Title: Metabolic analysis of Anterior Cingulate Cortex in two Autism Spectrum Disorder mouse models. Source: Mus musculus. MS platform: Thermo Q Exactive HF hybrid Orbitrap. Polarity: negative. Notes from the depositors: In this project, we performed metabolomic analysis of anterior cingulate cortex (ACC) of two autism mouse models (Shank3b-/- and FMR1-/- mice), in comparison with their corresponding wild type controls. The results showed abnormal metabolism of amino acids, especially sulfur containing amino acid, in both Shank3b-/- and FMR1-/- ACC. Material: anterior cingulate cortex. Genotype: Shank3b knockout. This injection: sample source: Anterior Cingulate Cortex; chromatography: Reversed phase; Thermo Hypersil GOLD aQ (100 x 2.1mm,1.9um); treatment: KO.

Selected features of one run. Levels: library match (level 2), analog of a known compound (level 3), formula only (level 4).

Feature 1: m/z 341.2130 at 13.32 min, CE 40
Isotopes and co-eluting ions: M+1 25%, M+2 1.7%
59.0141 109 C2H3O2-
71.0505 999 C4H7O-
95.0503 82 C6H7O-
97.0664 250 C6H9O-
123.0823 167 C8H11O-
159.1176 125 C12H15-
183.0123 98
213.1670 125
297.2223 507
302.2775 107
Assignment: Ion C22H29O3-, likely [M-H]- of C22H30O3; structure open.

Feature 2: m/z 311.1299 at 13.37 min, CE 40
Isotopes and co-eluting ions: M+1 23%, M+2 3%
101.9760 26
177.0097 25
281.0822 156 C17H13O4- (loss of C2H6)
292.2937 24
295.0965 66
296.1060 26 C18H16O4-•
302.2923 35
311.1297 999 C19H19O4- precursor
Assignment: Ion C19H19O4-, likely [M-H]- of C19H20O4; structure open.

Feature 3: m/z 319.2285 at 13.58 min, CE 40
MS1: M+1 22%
59.0141 272 C2H3O2-
107.0872 69 C8H11-
135.1184 82 C10H15-
139.1131 59 C9H15O-
163.1138 111 C11H15O-
179.1082 658 C11H15O2-
203.1822 50 C15H23-
257.2285 225 C19H29- (loss of CH2O3)
301.2178 297 C20H29O2- (loss of H2O)
319.2285 999 C20H31O3- precursor
Assignment: Lipid FA 20:4;O (C20H32O3, [M-H]-), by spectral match.

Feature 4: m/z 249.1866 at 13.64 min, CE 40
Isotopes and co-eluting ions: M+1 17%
145.0659 29
160.0899 251 C11H12O-•
217.1604 82 C15H21O- (loss of CH4O)
219.1760 373 C15H23O- (loss of CH2O)
235.1707 539 C15H23O2- (loss of CH2)
249.1868 999 C16H25O2- precursor
Assignment: Ion C16H25O2-, likely [M-H]- of C16H26O2; structure open.
Candidates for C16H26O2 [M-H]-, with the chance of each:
2,6-ditert-butyl-4-(methoxymethyl)phenol, COCc1cc(C(C)(C)C)c(O)c(C(C)(C)C)c1 0.24
4-(methoxymethyl)-2,6-bis(2-methylpropyl)phenol, COCc1cc(CC(C)C)c(O)c(CC(C)C)c1 0.06
Cc1cc(C(C)(C)CC(C)(C)C)cc(CO)c1O 0.06
2,6-di(butan-2-yl)-4-(methoxymethyl)phenol, CCC(C)c1cc(COC)cc(C(C)CC)c1O 0.04
other 0.60

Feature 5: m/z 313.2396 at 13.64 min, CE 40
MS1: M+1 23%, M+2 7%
59.0141 871 C2H3O2-
101.0615 128 C5H9O2-
145.1793 73
174.2041 77
199.0075 110
253.2194 93
295.2290 92 C18H31O3- (loss of H2O)
302.2800 184
302.3151 89
313.2396 999 C18H33O4- precursor
Assignment: Ion formula C18H33O4-; adduct and structure open.
